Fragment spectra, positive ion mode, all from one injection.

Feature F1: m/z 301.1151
50-100%: 204.0632 [C9H11NNaO3+ (C5H7NO lost)],301.1156 [C14H18N2NaO4+ (precursor)] | 15-50%: 70.0654 [C4H8N+],138.0525 [C5H9NNaO2+] | 4-15%: 110.0713,129.1020 [C6H13N2O+],158.0811 [C7H12NO3+],205.0663 | 0-4%: 84.0808 [C5H10N+]
ID: Likely formula C14H18N2O4 ([M+Na]+, ion C14H18N2NaO4+). RT = 37 s.
Ranked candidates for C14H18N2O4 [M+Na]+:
15% prolyltyrosine, O=C(O)C(Cc1ccc(O)cc1)NC(=O)C1CCCN1
14% tyrosyl-proline, NC(Cc1ccc(O)cc1)C(=O)N1CCCC1C(=O)O
71% not listed

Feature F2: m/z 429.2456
50-100%: 70.0654 [C4H8N+],244.1291 [C10H18N3O4+] | 15-50%: 129.1022 [C6H13N2O+],147.0764 [C5H11N2O3+] | 4-15%: 84.0808 [C5H10N+],110.0712 [C5H8N3+],130.0499 [C5H8NO3+],186.1235 [C8H16N3O2+],227.1028 [C10H15N2O4+],245.1328,429.2464 [C18H33N6O6+ (precursor)] | 0-4%: 127.0869,235.1201
ID: Likely formula C18H32N6O6 ([M+H]+, ion C18H33N6O6+). RT = 40 s.
Ranked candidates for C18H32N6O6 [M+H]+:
20% NCCCCC(NC(=O)CN)C(=O)N1CCCC1C(=O)NC(CCC(N)=O)C(=O)O (in silico)
80% not listed

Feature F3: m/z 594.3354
50-100%: 70.0654 [C4H8N+],185.1037 [C7H13N4O2+],195.1129 [C10H15N2O2+],244.1290 [C10H18N3O4+],254.1611 [C11H20N5O2+],594.3360 [C26H44N9O7+ (precursor)] | 15-50%: 147.0765 [C5H11N2O3+],194.1290 [C10H16N3O+],237.1345 [C11H17N4O2+],341.1822 | 4-15%: 97.0759 [C5H9N2+],98.0600 [C5H8NO+],112.0869 [C5H10N3+],113.0710 [C5H9N2O+],115.0867 [C5H11N2O+],117.1022 [C5H13N2O+],125.0705 [C6H9N2O+],126.0548 [C6H8NO2+],130.0500 [C5H8NO3+],143.0816 [C6H11N2O2+],157.0973 [C7H13N2O2+],167.1179 [C9H15N2O+],212.1397 [C10H18N3O2+],220.1091,245.1319,255.1644,282.1557 | 0-4%: 127.0867,157.1085,166.1338,192.1131,227.1042
ID: Likely formula C26H43N9O7 ([M+H]+, ion C26H44N9O7+). RT = 40 s.
Ranked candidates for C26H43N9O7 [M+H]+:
22% N=C(N)NCCCC(NC(=O)C1CCCN1)C(=O)N1CCCC1C(=O)N1CCCC1C(=O)NC(CCC(N)=O)C(=O)O (in silico)
78% not listed

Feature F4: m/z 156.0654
50-100%: 70.0654 [C4H8N+ (C3H2O3 lost)] | 15-50%: 128.0705 [C6H10NO2+ (CO lost)],156.0654 [C7H10NO3+ (precursor)] | 4-15%: 71.0687,127.0864
ID: Composition C7H10NO3+; not identified further. RT = 48 s.
Ranked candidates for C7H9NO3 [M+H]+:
17% 6,7,8,8a-tetrahydropyrrolo[2,1-c][1,4]oxazine-1,4-dione, O=C1OCC(=O)N2CCCC12
3% 6,7,8,8a-tetrahydro-4H-pyrrolo[2,1-c][1,4]oxazine-1,3-dione, O=C1CN2CCCC2C(=O)O1
80% not listed

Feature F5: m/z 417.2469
50-100%: 70.0654 [C4H8N+],86.0965 [C5H12N+],417.2452 [C17H33N6O6+ (precursor)] | 15-50%: 110.0712,158.0923 [C6H12N3O2+],175.1191 [C6H15N4O2+] | 4-15%: 60.0448,60.0560,84.0445 [C4H6NO+],112.0869 [C5H10N3+],115.0867 [C5H11N2O+],116.0702 [C5H10NO2+],127.0864,156.1133 [C7H14N3O+],197.1283,225.1231,271.1764 | 0-4%: 71.0687,120.0807,155.0815,156.0764,399.2356 [C17H31N6O5+ (H2O lost)]
ID: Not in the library, but it fragments like isoleucylarginine (CCC(C)C(N)C(=O)NC(CCCN=C(N)N)C(=O)O) offset by +129.0426 = +C5H7NO3. So [M+H]+ of C17H32N6O6. The formula is firmer than the structure. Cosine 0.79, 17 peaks. RT = 49 s

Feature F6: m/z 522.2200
50-100%: 70.0654 [C4H8N+],136.0757 [C8H10NO+] | 15-50%: 84.0446 [C4H6NO+],129.0659 [C5H9N2O2+],283.1290 [C13H19N2O5+] | 4-15%: 98.0601 [C5H8NO+],127.0865 [C6H11N2O+],240.0979 [C10H14N3O4+],244.1294 [C10H18N3O4+],265.1177 [C13H17N2O4+] | 0-4%: 120.0653,129.1021,130.0503,147.0762,155.0807,501.2807
ID: Likely formula C23H31N5O9 ([M+H]+, ion C23H32N5O9+). Class: Polypeptides. RT = 61 s

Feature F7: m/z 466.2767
50-100%: 70.0654 [C4H8N+],254.1610 [C11H20N5O2+],466.2770 [C21H36N7O5+ (precursor)] | 15-50%: 185.1035 [C7H13N4O2+],194.1286 [C10H16N3O+],195.1128 [C10H15N2O2+],213.1232 [C10H17N2O3+] | 4-15%: 113.0710 [C5H9N2O+],115.0866 [C5H11N2O+],116.0704 [C5H10NO2+],126.0554 [C6H8NO2+],127.0866 [C6H11N2O+],237.1333,369.2242 [C16H29N6O4+ (C5H7NO lost)] | 0-4%: 84.0809,98.0600,110.0712,146.0376,165.1018,212.1383,418.7245
ID: Likely formula C21H35N7O5 ([M+H]+, ion C21H36N7O5+). Class: Polypeptides. RT = 67 s.
Ranked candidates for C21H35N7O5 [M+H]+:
19% N=C(N)NCCCC(NC(=O)C1CCCN1)C(=O)N1CCCC1C(=O)N1CCCC1C(=O)O (in silico)
3% N=C(N)NCCCC(N)C(=O)N1CCCC1C(=O)N1CCCC1C(=O)N1CCCC1C(=O)O (in silico)
78% not listed

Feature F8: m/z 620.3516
50-100%: 70.0654 [C4H8N+],127.0865 [C6H11N2O+] | 15-50%: 155.0814 [C7H11N2O2+],213.1228 [C10H17N2O3+],620.3524 [C28H46N9O7+ (precursor)] | 4-15%: 112.0868 [C5H10N3+],142.0863 [C7H12NO2+],157.0970 [C7H13N2O2+],244.1297,408.2337 [C18H30N7O4+] | 0-4%: 71.0686
ID: Likely formula C28H45N9O7 ([M+H]+, ion C28H46N9O7+). RT = 70 s.
Ranked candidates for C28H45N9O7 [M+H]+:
36% NCC(=O)N1CCCC1C(=O)NC(CCCN=C(N)N)C(=O)N1CCCC1C(=O)N1CCCC1C(=O)N1CCCC1C(=O)O
64% not listed

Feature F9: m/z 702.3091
50-100%: 136.0757 [C8H10NO+] | 15-50%: 101.0708 [C4H9N2O+],181.0975 [C9H13N2O2+],292.1290 [C14H18N3O4+] | 4-15%: 70.0655 [C4H8N+],84.0447 [C4H6NO+],120.0656 [C4H10NO3+],247.1090,275.1001,393.1777 [C18H25N4O6+] | 0-4%: 113.1125,149.0985,359.0563,420.1910
ID: Likely formula C32H43N7O11 ([M+H]+, ion C32H44N7O11+). RT = 71 s.
Ranked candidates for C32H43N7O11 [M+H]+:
22% CC(O)C(NC(=O)C(Cc1ccc(O)cc1)NC(=O)C(CCC(N)=O)NC(=O)C(CCC(N)=O)NC(=O)C(N)Cc1ccc(O)cc1)C(=O)O (in silico)
78% not listed

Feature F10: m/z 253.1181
50-100%: 128.0705 [C6H10NO2+] | 15-50%: 70.0654 [C4H8N+],156.0655 [C7H10NO3+ (C5H7NO lost)] | 4-15%: 110.0714,127.0862 [C6H11N2O+],155.0815 [C7H11N2O2+ (C5H6O2 lost)],195.1127 [C10H15N2O2+ (C2H2O2 lost)],253.1194 [C12H17N2O4+ (precursor)]
ID: Composition C12H17N2O4+; not identified further. RT = 81 s.
Ranked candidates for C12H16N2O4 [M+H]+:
9% O=C1OCC(=O)N2CCCC2C(=O)N2CCCC12 (in silico)
5% O=C(NCc1ccco1)C1CCCN1C(=O)CO (in silico)
86% not listed

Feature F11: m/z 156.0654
50-100%: 70.0654 [C4H8N+ (C3H2O3 lost)],156.0655 [C7H10NO3+ (precursor)] | 4-15%: 100.0757 [C5H10NO+ (C2O2 lost)],110.0713,112.0758 [C6H10NO+ (CO2 lost)],113.9637,127.0864,128.0703 [C6H10NO2+ (CO lost)] | 0-4%: 71.0687,72.9374,110.0599 [C6H8NO+ (CH2O2 lost)]
ID: Composition C7H10NO3+; not identified further. RT = 86 s.
Ranked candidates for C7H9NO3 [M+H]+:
17% 6,7,8,8a-tetrahydropyrrolo[2,1-c][1,4]oxazine-1,4-dione, O=C1OCC(=O)N2CCCC12
3% 6,7,8,8a-tetrahydro-4H-pyrrolo[2,1-c][1,4]oxazine-1,3-dione, O=C1CN2CCCC2C(=O)O1
80% not listed

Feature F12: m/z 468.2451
50-100%: 70.0654 [C4H8N+],229.1547 [C11H21N2O3+] | 15-50%: 84.0444 [C4H6NO+] | 4-15%: 129.0659 [C5H9N2O2+],183.1490 [C10H19N2O+],230.1576,240.0977 [C10H14N3O4+] | 0-4%: 212.1027
ID: Composition C21H34N5O7+; not identified further. RT = 97 s

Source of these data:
Species: Homo sapiens
Acquired on: Q Exactive
Extract: 80% methanol
Time: 10:00 h
Material: saliva
Data set: SEED - Saliva Dataset
